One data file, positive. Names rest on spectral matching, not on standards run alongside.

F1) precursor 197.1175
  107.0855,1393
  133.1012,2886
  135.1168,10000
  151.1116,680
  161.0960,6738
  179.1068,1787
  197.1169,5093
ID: Level 3: C11H16O3 | [M+H]+ | Loliolide or isomer | CC1(C)CC(O)CC2(C)OC(=O)C=C12. Compound class: Benzofurans. Elutes at 1.6 min.
Annotated peaks: 107.0855 = C8H11+ | 133.1012 = C10H13+ | 135.1168 = C10H15+ | 151.1116 = C10H15O+ | 161.0960 = C11H13O+ | 179.1068 = C11H15O2+ | 197.1169 = C11H17O3+ precursor

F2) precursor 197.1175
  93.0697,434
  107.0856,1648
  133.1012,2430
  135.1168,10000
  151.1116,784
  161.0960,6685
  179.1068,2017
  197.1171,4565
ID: [M+H]+ of C11H16O3. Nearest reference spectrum Loliolide, CC1(C)CC(O)CC2(C)OC(=O)C=C12; the fit is partial, so an isomer is as likely. Class: Organoheterocyclic compounds > Benzofurans. Elutes at 1.7 min.
Annotated peaks: 93.0697 = C7H9+ | 107.0856 = C8H11+ | 133.1012 = C10H13+ | 135.1168 = C10H15+ | 151.1116 = C10H15O+ | 161.0960 = C11H13O+ | 179.1068 = C11H15O2+ | 197.1171 = C11H17O3+ precursor

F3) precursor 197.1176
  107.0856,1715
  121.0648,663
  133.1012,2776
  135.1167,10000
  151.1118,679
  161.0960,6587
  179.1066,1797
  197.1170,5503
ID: [M+H]+ of C11H16O3. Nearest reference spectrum Loliolide, CC1(C)CC(O)CC2(C)OC(=O)C=C12; the fit is partial, so an isomer is as likely. (Organoheterocyclic compounds > Benzofurans). Elutes at 1.8 min.
Annotated peaks: 107.0856 = C8H11+ | 121.0648 = C8H9O+ | 133.1012 = C10H13+ | 135.1167 = C10H15+ | 151.1118 = C10H15O+ | 161.0960 = C11H13O+ | 179.1066 = C11H15O2+ | 197.1170 = C11H17O3+ precursor

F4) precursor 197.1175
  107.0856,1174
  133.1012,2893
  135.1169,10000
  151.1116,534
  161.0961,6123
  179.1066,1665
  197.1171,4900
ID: Formula C11H16O3, ion [M+H]+. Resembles Loliolide (CC1(C)CC(O)CC2(C)OC(=O)C=C12) but not peak for peak; possibly an isomer. Class: Benzofurans. Elutes at 1.8 min.
Annotated peaks: 107.0856 = C8H11+ | 133.1012 = C10H13+ | 135.1169 = C10H15+ | 151.1116 = C10H15O+ | 161.0961 = C11H13O+ | 179.1066 = C11H15O2+ | 197.1171 = C11H17O3+ precursor

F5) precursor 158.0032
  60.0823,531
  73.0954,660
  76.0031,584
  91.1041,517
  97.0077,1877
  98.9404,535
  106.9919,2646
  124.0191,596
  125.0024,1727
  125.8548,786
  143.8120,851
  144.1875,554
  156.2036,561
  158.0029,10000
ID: Unassigned. Elutes at 1.8 min.

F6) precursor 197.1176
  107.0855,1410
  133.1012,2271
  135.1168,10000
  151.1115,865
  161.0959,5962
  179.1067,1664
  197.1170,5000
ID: [M+H]+ of C11H16O3. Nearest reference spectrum Loliolide, C1(=O)C=C2C(C)(C)CC(O)CC2(C)O1; the fit is partial, so an isomer is as likely. Class: Organoheterocyclic compounds / Benzofurans. Elutes at 1.8 min.
Annotated peaks: 107.0855 = C8H11+ | 133.1012 = C10H13+ | 135.1168 = C10H15+ | 151.1115 = C10H15O+ | 161.0959 = C11H13O+ | 179.1067 = C11H15O2+ | 197.1170 = C11H17O3+ precursor

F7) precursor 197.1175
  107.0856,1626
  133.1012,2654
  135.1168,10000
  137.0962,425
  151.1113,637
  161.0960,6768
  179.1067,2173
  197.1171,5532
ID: Level 3: C11H16O3 | [M+H]+ | Loliolide or isomer | CC1(C)CC(O)CC2(C)OC(=O)C=C12. Compound class: Organoheterocyclic compounds / Benzofurans. Elutes at 1.9 min.
Annotated peaks: 107.0856 = C8H11+ | 133.1012 = C10H13+ | 135.1168 = C10H15+ | 137.0962 = C9H13O+ | 151.1113 = C10H15O+ | 161.0960 = C11H13O+ | 179.1067 = C11H15O2+ | 197.1171 = C11H17O3+ precursor

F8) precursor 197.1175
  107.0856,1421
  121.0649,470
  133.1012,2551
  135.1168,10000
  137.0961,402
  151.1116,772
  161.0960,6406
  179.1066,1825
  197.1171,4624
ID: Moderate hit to Loliolide, CC1(C)CC(O)CC2(C)OC(=O)C=C12; C11H16O3 as [M+H]+. The formula is firmer than the structure. Belongs to Organoheterocyclic compounds / Benzofurans. Elutes at 1.9 min.
Annotated peaks: 107.0856 = C8H11+ | 121.0649 = C8H9O+ | 133.1012 = C10H13+ | 135.1168 = C10H15+ | 137.0961 = C9H13O+ | 151.1116 = C10H15O+ | 161.0960 = C11H13O+ | 179.1066 = C11H15O2+ | 197.1171 = C11H17O3+ precursor

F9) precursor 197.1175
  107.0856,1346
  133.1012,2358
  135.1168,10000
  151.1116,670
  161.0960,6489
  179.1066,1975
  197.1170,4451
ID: Level 3: C11H16O3 | [M+H]+ | Loliolide or isomer | O=C1C=C2C(C)(C)CC(O)CC2(C)O1. Compound class: Organoheterocyclic compounds / Benzofurans. Elutes at 2.0 min.
Annotated peaks: 107.0856 = C8H11+ | 133.1012 = C10H13+ | 135.1168 = C10H15+ | 151.1116 = C10H15O+ | 161.0960 = C11H13O+ | 179.1066 = C11H15O2+ | 197.1170 = C11H17O3+ precursor

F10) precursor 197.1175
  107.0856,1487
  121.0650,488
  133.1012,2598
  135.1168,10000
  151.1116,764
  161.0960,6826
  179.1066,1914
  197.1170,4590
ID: [M+H]+, C11H16O3, CC1(C)CC(O)CC2(C)OC(=O)C=C12, Loliolide [level 2] Isomers are not excluded. Belongs to Organoheterocyclic compounds > Benzofurans. Elutes at 2.0 min.
Annotated peaks: 107.0856 = C8H11+ | 121.0650 = C8H9O+ | 133.1012 = C10H13+ | 135.1168 = C10H15+ | 151.1116 = C10H15O+ | 161.0960 = C11H13O+ | 179.1066 = C11H15O2+ | 197.1170 = C11H17O3+ precursor

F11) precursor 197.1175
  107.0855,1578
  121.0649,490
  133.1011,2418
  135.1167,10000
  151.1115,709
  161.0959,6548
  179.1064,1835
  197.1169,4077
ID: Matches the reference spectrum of Loliolide. Formula C11H16O3, ion [M+H]+, structure CC1(C)CC(O)CC2(C)OC(=O)C=C12. Class: Benzofurans. Elutes at 2.1 min.
Annotated peaks: 107.0855 = C8H11+ | 121.0649 = C8H9O+ | 133.1011 = C10H13+ | 135.1167 = C10H15+ | 151.1115 = C10H15O+ | 161.0959 = C11H13O+ | 179.1064 = C11H15O2+ | 197.1169 = C11H17O3+ precursor

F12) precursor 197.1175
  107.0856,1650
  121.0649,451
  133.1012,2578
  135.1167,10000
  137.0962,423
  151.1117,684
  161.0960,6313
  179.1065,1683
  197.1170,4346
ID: Neutral formula C11H16O3 ([M+H]+); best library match Loliolide, SMILES CC1(C)CC(O)CC2(C)OC(=O)C=C12. A positional isomer or stereoisomer could give the same spectrum. Class: Organoheterocyclic compounds > Benzofurans. Elutes at 2.1 min.
Annotated peaks: 107.0856 = C8H11+ | 121.0649 = C8H9O+ | 133.1012 = C10H13+ | 135.1167 = C10H15+ | 137.0962 = C9H13O+ | 151.1117 = C10H15O+ | 161.0960 = C11H13O+ | 179.1065 = C11H15O2+ | 197.1170 = C11H17O3+ precursor

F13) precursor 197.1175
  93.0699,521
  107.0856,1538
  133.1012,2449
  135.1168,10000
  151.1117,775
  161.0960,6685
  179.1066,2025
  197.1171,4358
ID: Level 2: Loliolide | C11H16O3 | [M+H]+ | CC1(C)CC(O)CC2(C)OC(=O)C=C12. Belongs to Benzofurans. Elutes at 2.1 min.
Annotated peaks: 93.0699 = C7H9+ | 107.0856 = C8H11+ | 133.1012 = C10H13+ | 135.1168 = C10H15+ | 151.1117 = C10H15O+ | 161.0960 = C11H13O+ | 179.1066 = C11H15O2+ | 197.1171 = C11H17O3+ precursor

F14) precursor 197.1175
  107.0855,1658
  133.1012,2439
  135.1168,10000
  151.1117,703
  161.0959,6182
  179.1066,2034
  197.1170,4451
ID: [M+H]+ of C11H16O3. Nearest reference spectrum Loliolide, CC1(C)CC(O)CC2(C)OC(=O)C=C12; the fit is partial, so an isomer is as likely. Belongs to Organoheterocyclic compounds / Benzofurans. Elutes at 2.2 min.
Annotated peaks: 107.0855 = C8H11+ | 133.1012 = C10H13+ | 135.1168 = C10H15+ | 151.1117 = C10H15O+ | 161.0959 = C11H13O+ | 179.1066 = C11H15O2+ | 197.1170 = C11H17O3+ precursor

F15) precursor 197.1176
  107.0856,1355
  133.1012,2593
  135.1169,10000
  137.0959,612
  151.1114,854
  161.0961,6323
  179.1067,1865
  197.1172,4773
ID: [M+H]+ of C11H16O3. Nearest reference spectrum Loliolide, CC1(C)CC(O)CC2(C)OC(=O)C=C12; the fit is partial, so an isomer is as likely. Class: Organoheterocyclic compounds / Benzofurans. Elutes at 2.2 min.
Annotated peaks: 107.0856 = C8H11+ | 133.1012 = C10H13+ | 135.1169 = C10H15+ | 137.0959 = C9H13O+ | 151.1114 = C10H15O+ | 161.0961 = C11H13O+ | 179.1067 = C11H15O2+ | 197.1172 = C11H17O3+ precursor

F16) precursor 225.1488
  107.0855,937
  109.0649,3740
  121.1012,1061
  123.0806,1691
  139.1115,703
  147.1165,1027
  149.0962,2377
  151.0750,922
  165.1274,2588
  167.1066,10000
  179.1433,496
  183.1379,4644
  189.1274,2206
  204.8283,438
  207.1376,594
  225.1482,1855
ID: The ion is C13H21O3+. Estimated probability 1.00. Elutes at 2.3 min.
Annotated peaks: 107.0855 = C8H11+ | 109.0649 = C7H9O+ | 121.1012 = C9H13+ | 123.0806 = C8H11O+ | 139.1115 = C9H15O+ | 147.1165 = C11H15+ | 149.0962 = C10H13O+ | 151.0750 = C9H11O2+ | 165.1274 = C11H17O+ | 167.1066 = C10H15O2+ | 179.1433 = C12H19O+ | 183.1379 = C11H19O2+ | 189.1274 = C13H17O+ | 207.1376 = C13H19O2+ | 225.1482 = C13H21O3+ precursor

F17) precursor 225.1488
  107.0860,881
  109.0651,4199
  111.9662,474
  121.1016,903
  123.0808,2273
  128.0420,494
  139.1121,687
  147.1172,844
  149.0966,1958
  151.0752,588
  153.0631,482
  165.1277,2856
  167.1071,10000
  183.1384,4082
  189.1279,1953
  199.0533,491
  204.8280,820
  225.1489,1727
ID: Likely formula C13H20O3 ([M+H]+, ion C13H21O3+). Estimated probability 0.96. Elutes at 2.3 min.
Annotated peaks: 107.0860 = C8H11+ | 109.0651 = C7H9O+ | 121.1016 = C9H13+ | 123.0808 = C8H11O+ | 139.1121 = C9H15O+ | 147.1172 = C11H15+ | 149.0966 = C10H13O+ | 151.0752 = C9H11O2+ | 165.1277 = C11H17O+ | 167.1071 = C10H15O2+ | 183.1384 = C11H19O2+ | 189.1279 = C13H17O+ | 225.1489 = C13H21O3+ precursor

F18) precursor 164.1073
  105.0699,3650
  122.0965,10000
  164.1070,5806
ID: Likely formula C10H13NO ([M+H]+, ion C10H14NO+). Estimated probability 0.90. Elutes at 2.5 min.
Annotated peaks: 105.0699 = C8H9+ | 122.0965 = C8H12N+ | 164.1070 = C10H14NO+ precursor

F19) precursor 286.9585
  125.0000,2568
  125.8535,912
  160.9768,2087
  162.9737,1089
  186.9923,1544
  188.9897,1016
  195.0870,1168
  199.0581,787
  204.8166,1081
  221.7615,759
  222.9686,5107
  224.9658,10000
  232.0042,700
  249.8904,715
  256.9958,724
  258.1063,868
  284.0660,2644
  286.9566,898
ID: Unknown. Elutes at 3.1 min.

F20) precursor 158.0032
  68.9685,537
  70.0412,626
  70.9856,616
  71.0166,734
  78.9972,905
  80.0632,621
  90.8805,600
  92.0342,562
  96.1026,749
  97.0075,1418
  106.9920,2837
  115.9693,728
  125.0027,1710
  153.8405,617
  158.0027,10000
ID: Not annotated. Elutes at 3.5 min.

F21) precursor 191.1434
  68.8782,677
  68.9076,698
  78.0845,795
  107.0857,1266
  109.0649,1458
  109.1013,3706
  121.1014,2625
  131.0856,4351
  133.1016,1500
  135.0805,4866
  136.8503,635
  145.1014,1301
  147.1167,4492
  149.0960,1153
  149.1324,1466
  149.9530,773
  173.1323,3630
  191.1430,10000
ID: The ion is C13H19O+. Estimated probability 1.00. Elutes at 3.5 min.
Annotated peaks: 107.0857 = C8H11+ | 109.0649 = C7H9O+ | 109.1013 = C8H13+ | 121.1014 = C9H13+ | 131.0856 = C10H11+ | 133.1016 = C10H13+ | 135.0805 = C9H11O+ | 145.1014 = C11H13+ | 147.1167 = C11H15+ | 149.0960 = C10H13O+ | 149.1324 = C11H17+ | 173.1323 = C13H17+ | 191.1430 = C13H19O+ precursor

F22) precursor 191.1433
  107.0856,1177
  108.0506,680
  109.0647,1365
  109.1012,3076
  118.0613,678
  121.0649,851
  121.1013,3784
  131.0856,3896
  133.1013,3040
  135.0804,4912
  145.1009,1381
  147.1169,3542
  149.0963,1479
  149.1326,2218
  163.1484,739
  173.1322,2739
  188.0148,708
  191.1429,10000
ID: The ion is C13H19O+. Estimated probability 0.98. Elutes at 3.6 min.
Annotated peaks: 107.0856 = C8H11+ | 109.0647 = C7H9O+ | 109.1012 = C8H13+ | 121.0649 = C8H9O+ | 121.1013 = C9H13+ | 131.0856 = C10H11+ | 133.1013 = C10H13+ | 135.0804 = C9H11O+ | 145.1009 = C11H13+ | 147.1169 = C11H15+ | 149.0963 = C10H13O+ | 149.1326 = C11H17+ | 163.1484 = C12H19+ | 173.1322 = C13H17+ | 191.1429 = C13H19O+ precursor

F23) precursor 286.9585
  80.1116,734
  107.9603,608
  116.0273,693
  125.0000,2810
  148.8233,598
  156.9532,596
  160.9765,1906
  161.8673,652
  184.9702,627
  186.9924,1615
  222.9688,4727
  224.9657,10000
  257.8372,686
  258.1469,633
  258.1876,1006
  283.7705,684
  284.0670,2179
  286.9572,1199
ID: No confident match or formula. Elutes at 5.1 min.

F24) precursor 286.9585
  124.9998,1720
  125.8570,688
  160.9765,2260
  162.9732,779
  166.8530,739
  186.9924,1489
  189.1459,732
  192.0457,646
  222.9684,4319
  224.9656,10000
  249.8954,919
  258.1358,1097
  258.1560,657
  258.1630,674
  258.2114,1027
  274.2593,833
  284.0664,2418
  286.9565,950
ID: Unknown. Elutes at 5.4 min.

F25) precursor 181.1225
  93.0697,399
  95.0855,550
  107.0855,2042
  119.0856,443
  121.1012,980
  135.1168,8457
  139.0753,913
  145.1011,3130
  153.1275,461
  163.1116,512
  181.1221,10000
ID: [M+H]+ of C11H16O2. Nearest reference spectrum Dihydroactinidiolide, CC1(C)CCCC2(C)OC(=O)C=C12; the fit is partial, so an isomer is as likely. (Benzofurans). Elutes at 6.0 min.
Annotated peaks: 93.0697 = C7H9+ | 95.0855 = C7H11+ | 107.0855 = C8H11+ | 119.0856 = C9H11+ | 121.1012 = C9H13+ | 135.1168 = C10H15+ | 139.0753 = C8H11O2+ | 145.1011 = C11H13+ | 153.1275 = C10H17O+ | 163.1116 = C11H15O+ | 181.1221 = C11H17O2+ precursor

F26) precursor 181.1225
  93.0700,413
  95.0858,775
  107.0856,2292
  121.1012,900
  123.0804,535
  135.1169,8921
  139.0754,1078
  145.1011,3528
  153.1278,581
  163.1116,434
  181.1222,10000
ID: C11H16O2, [M+H]+: Dihydroactinidiolide or an isomer (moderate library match). CC1(C)CCCC2(C)OC(=O)C=C12. (Benzofurans). Elutes at 6.0 min.
Annotated peaks: 93.0700 = C7H9+ | 95.0858 = C7H11+ | 107.0856 = C8H11+ | 121.1012 = C9H13+ | 123.0804 = C8H11O+ | 135.1169 = C10H15+ | 139.0754 = C8H11O2+ | 145.1011 = C11H13+ | 153.1278 = C10H17O+ | 163.1116 = C11H15O+ | 181.1222 = C11H17O2+ precursor

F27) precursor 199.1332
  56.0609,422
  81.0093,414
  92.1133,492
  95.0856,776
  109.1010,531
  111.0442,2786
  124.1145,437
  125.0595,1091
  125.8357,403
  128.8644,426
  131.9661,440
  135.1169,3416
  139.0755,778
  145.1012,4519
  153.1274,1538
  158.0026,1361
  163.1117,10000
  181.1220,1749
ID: The ion is C11H19O3+. Estimated probability 1.00. Elutes at 6.4 min.
Annotated peaks: 95.0856 = C7H11+ | 109.1010 = C8H13+ | 111.0442 = C6H7O2+ | 125.0595 = C7H9O2+ | 135.1169 = C10H15+ | 139.0755 = C8H11O2+ | 145.1012 = C11H13+ | 153.1274 = C10H17O+ | 163.1117 = C11H15O+ | 181.1220 = C11H17O2+

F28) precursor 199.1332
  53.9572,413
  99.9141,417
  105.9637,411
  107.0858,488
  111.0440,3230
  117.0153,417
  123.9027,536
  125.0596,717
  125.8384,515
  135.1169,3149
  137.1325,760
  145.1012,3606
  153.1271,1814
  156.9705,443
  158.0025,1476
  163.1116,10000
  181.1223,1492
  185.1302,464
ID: The ion is C11H19O3+. Estimated probability 1.00. Elutes at 6.4 min.
Annotated peaks: 107.0858 = C8H11+ | 111.0440 = C6H7O2+ | 125.0596 = C7H9O2+ | 135.1169 = C10H15+ | 137.1325 = C10H17+ | 145.1012 = C11H13+ | 153.1271 = C10H17O+ | 163.1116 = C11H15O+ | 181.1223 = C11H17O2+

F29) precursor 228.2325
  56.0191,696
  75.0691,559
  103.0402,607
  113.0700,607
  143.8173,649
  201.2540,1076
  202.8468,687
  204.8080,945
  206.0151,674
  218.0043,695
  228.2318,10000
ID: Unknown. Elutes at 17.3 min.

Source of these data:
Organism: Dunaliella tertiolecta
Instrument: LTQ Orbitrap
Strain: CCAP 19-6B
Extract: ethyl acetate
Material: microalgal culture extract
Project: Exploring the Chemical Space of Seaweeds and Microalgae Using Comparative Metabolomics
